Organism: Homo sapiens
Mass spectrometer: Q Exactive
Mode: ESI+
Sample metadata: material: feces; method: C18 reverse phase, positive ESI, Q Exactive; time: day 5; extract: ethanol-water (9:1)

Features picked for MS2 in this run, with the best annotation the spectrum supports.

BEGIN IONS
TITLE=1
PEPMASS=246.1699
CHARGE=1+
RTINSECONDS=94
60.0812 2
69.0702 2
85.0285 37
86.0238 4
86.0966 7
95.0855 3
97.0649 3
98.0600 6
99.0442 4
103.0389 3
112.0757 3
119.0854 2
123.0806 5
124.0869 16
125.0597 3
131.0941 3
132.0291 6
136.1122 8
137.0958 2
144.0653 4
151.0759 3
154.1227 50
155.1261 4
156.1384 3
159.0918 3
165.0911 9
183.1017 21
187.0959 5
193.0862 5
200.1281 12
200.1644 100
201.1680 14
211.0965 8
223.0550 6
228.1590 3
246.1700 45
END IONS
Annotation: Composition C12H24NO4+; not identified further.
Annotated peaks: 85.0285: C4H5O2+ | 86.0966: C5H12N+ | 98.0600: C5H8NO+ | 99.0442: C5H7O2+ | 123.0806: C8H11O+ | 132.0291: C4H6NO4+ | 136.1122: C9H14N+ | 154.1227: C9H16NO+ (loss of C3H8O3) | 165.0911: C10H13O2+ (loss of C2H11NO2) | 183.1017: C10H15O3+ (loss of C2H9NO) | 187.0959: C9H15O4+ (loss of C3H9N) | 200.1281: C10H18NO3+ (loss of C2H6O) | 200.1644: C11H22NO2+ (loss of CH2O2) | 246.1700: C12H24NO4+ (precursor)

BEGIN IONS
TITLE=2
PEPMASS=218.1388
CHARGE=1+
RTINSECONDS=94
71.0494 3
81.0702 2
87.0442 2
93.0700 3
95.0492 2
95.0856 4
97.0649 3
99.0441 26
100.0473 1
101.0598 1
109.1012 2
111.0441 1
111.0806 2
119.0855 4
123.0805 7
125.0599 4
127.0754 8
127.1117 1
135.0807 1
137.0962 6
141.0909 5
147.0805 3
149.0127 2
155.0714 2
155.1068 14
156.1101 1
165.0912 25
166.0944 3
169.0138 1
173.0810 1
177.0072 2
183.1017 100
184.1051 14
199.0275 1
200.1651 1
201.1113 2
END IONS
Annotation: Ion C10H20NO4+, likely [M+NH4]+ of C10H16O4; structure open.
Annotated peaks: 95.0856: C7H11+ | 99.0441: C5H7O2+ | 123.0805: C8H11O+ (loss of C2H9NO3) | 127.0754: C7H11O2+ (loss of C3H9NO2) | 137.0962: C9H13O+ (loss of CH7NO3) | 141.0909: C8H13O2+ (loss of C2H7NO2) | 155.1068: C9H15O2+ (loss of CH5NO2) | 165.0912: C10H13O2+ (loss of 2 H2O + NH3) | 183.1017: C10H15O3+ (loss of H2O + NH3)
Ranked candidates for C10H16O4 [M+NH4]+: 6,9-dioxo-decanoic acid, CC(=O)CCC(=O)CCCCC(=O)O, p=18% | something else, p=82%

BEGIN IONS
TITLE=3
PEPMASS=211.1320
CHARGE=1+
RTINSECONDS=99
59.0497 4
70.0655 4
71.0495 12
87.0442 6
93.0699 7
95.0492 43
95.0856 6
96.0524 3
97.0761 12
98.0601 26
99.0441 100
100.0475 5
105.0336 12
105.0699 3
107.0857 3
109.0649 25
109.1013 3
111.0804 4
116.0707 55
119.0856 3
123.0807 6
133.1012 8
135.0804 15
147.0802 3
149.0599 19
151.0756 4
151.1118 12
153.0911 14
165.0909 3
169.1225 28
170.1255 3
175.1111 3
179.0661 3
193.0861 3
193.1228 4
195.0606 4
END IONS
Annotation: Composition C12H19O3+; not identified further.
Annotated peaks: 59.0497: C3H7O+ | 71.0495: C4H7O+ | 87.0442: C4H7O2+ | 93.0699: C7H9+ | 95.0492: C6H7O+ | 95.0856: C7H11+ | 99.0441: C5H7O2+ | 105.0336: C7H5O+ | 109.0649: C7H9O+ | 123.0807: C8H11O+ (loss of C4H8O2) | 133.1012: C10H13+ (loss of C2H6O3) | 135.0804: C9H11O+ (loss of C3H8O2) | 149.0599: C9H9O2+ (loss of C3H10O) | 151.1118: C10H15O+ (loss of C2H4O2) | 153.0911: C9H13O2+ (loss of C3H6O) | 169.1225: C10H17O2+ (loss of C2H2O)

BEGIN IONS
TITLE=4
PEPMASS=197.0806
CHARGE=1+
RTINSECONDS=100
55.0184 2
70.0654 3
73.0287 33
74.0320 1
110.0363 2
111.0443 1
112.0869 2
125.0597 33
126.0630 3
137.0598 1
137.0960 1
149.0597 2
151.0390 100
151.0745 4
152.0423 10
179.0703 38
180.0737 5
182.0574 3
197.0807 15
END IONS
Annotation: Composition C10H13O4+; not identified further.
Annotated peaks: 73.0287: C3H5O2+ | 125.0597: C7H9O2+ (loss of C3H4O2) | 151.0390: C8H7O3+ (loss of C2H6O) | 179.0703: C10H11O3+ (loss of H2O) | 197.0807: C10H13O4+ (precursor)

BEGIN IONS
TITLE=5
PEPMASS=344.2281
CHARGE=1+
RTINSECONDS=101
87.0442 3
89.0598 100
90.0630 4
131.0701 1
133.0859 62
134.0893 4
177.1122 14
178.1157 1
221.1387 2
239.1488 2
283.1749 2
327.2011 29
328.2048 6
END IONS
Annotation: C14H30O8, seen as [M+NH4]+; assigned to heptaethylene glycol, OCCOCCOCCOCCOCCOCCOCCO.
Annotated peaks: 89.0598: C4H9O2+ from *CCOCCO | 133.0859: C6H13O3+ from *CCOCCOCCO | 177.1122: C8H17O4+ from *CCOCCOCCOCCO | 327.2011: C14H31O8+ (loss of NH3)
Ranked candidates for C14H30O8 [M+NH4]+: heptaethylene glycol, OCCOCCOCCOCCOCCOCCOCCO, p=96% | something else, p=4%

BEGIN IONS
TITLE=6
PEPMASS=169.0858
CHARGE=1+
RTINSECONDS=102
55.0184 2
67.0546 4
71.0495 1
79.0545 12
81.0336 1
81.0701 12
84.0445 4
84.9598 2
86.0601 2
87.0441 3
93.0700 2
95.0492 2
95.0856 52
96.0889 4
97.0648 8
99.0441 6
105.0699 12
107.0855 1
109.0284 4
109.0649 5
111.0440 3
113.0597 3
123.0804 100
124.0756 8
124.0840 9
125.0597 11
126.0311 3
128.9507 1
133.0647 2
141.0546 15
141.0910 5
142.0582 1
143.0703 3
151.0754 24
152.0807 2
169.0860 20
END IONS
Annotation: Level 3: related to the [M+H]+ ion of Terrein, CCCC1CC(=O)C(=O)C1=O, with +CH2 (+14.0157 Da). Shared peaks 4, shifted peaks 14. Ion C9H13O3+, neutral C9H12O3. Suggests one more CH2 (methylated form or homolog). Treat the relationship as a lead only.
Annotated peaks: 55.0184: C3H3O+ | 67.0546: C5H7+ | 71.0495: C4H7O+ (loss of C5H6O2) | 79.0545: C6H7+ (loss of C3H6O3) | 81.0336: C5H5O+ (loss of C4H8O2) | 81.0701: C6H9+ (loss of C3H4O3) | 93.0700: C7H9+ (loss of C2H4O3) | 95.0492: C6H7O+ (loss of C3H6O2) | 95.0856: C7H11+ (loss of C2H2O3) | 97.0648: C6H9O+ (loss of C3H4O2) | 99.0441: C5H7O2+ (loss of C4H6O) | 105.0699: C8H9+ (loss of CH2O2 + H2O) | 107.0855: C8H11+ (loss of CH2O3) | 109.0284: C6H5O2+ (loss of C3H8O) | 109.0649: C7H9O+ (loss of C2H4O2) | 111.0440: C6H7O2+ (loss of C3H6O) | 123.0804: C8H11O+ (loss of CH2O2) | 125.0597: C7H9O2+ (loss of C2H4O) | 133.0647: C9H9O+ (loss of 2 H2O) | 141.0910: C8H13O2+ (loss of CO) | 151.0754: C9H11O2+ (loss of H2O) | 169.0860: C9H13O3+ (precursor)

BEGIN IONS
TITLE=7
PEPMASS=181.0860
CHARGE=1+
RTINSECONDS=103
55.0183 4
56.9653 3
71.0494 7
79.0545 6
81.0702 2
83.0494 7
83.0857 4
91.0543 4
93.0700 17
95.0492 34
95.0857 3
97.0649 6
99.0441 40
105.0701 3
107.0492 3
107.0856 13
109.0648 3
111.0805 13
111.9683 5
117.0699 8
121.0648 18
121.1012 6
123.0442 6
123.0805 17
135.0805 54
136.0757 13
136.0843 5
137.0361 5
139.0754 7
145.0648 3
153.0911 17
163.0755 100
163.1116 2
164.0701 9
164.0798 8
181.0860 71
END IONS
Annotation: Composition C10H13O3+; not identified further.
Annotated peaks: 55.0183: C3H3O+ | 71.0494: C4H7O+ | 79.0545: C6H7+ | 83.0494: C5H7O+ (loss of C5H6O2) | 93.0700: C7H9+ (loss of C3H4O3) | 95.0492: C6H7O+ (loss of C4H6O2) | 97.0649: C6H9O+ (loss of C4H4O2) | 99.0441: C5H7O2+ (loss of C5H6O) | 107.0856: C8H11+ (loss of C2H2O3) | 111.0805: C7H11O+ (loss of C3H2O2) | 117.0699: C9H9+ (loss of CH2O2 + H2O) | 121.0648: C8H9O+ (loss of C2H4O2) | 123.0442: C7H7O2+ (loss of C3H6O) | 123.0805: C8H11O+ (loss of C2H2O2) | 135.0805: C9H11O+ (loss of CH2O2) | 139.0754: C8H11O2+ (loss of C2H2O) | 153.0911: C9H13O2+ (loss of CO) | 163.0755: C10H11O2+ (loss of H2O) | 181.0860: C10H13O3+ (precursor)

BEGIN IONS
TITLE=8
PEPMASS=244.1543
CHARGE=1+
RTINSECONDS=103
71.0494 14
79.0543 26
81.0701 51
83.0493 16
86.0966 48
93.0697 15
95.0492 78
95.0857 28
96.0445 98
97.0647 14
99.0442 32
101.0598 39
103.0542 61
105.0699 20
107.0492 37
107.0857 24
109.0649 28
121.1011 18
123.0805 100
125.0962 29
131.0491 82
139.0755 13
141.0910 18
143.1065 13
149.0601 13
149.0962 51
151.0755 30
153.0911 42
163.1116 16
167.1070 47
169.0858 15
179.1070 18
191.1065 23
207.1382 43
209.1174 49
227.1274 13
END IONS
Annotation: Composition C12H22NO4+; not identified further.
Annotated peaks: 71.0494: C4H7O+ | 79.0543: C6H7+ | 81.0701: C6H9+ | 83.0493: C5H7O+ | 93.0697: C7H9+ | 95.0492: C6H7O+ | 95.0857: C7H11+ | 97.0647: C6H9O+ | 99.0442: C5H7O2+ | 101.0598: C5H9O2+ | 103.0542: C8H7+ | 105.0699: C8H9+ | 107.0492: C7H7O+ | 107.0857: C8H11+ | 109.0649: C7H9O+ | 121.1011: C9H13+ | 123.0805: C8H11O+ | 125.0962: C8H13O+ | 131.0491: C9H7O+ | 139.0755: C8H11O2+ | 141.0910: C8H13O2+ | 143.1065: C8H15O2+ | 149.0601: C9H9O2+ (loss of C3H13NO2) | 149.0962: C10H13O+ (loss of C2H9NO3) | 151.0755: C9H11O2+ (loss of C3H11NO2) | 153.0911: C9H13O2+ (loss of C3H9NO2) | 163.1116: C11H15O+ (loss of CH7NO3) | 167.1070: C10H15O2+ (loss of C2H7NO2) | 169.0858: C9H13O3+ (loss of C3H9NO) | 179.1070: C11H15O2+ (loss of CH7NO2) | 191.1065: C12H15O2+ (loss of 2 H2O + NH3) | 209.1174: C12H17O3+ (loss of H2O + NH3) | 227.1274: C12H19O4+ (loss of NH3)
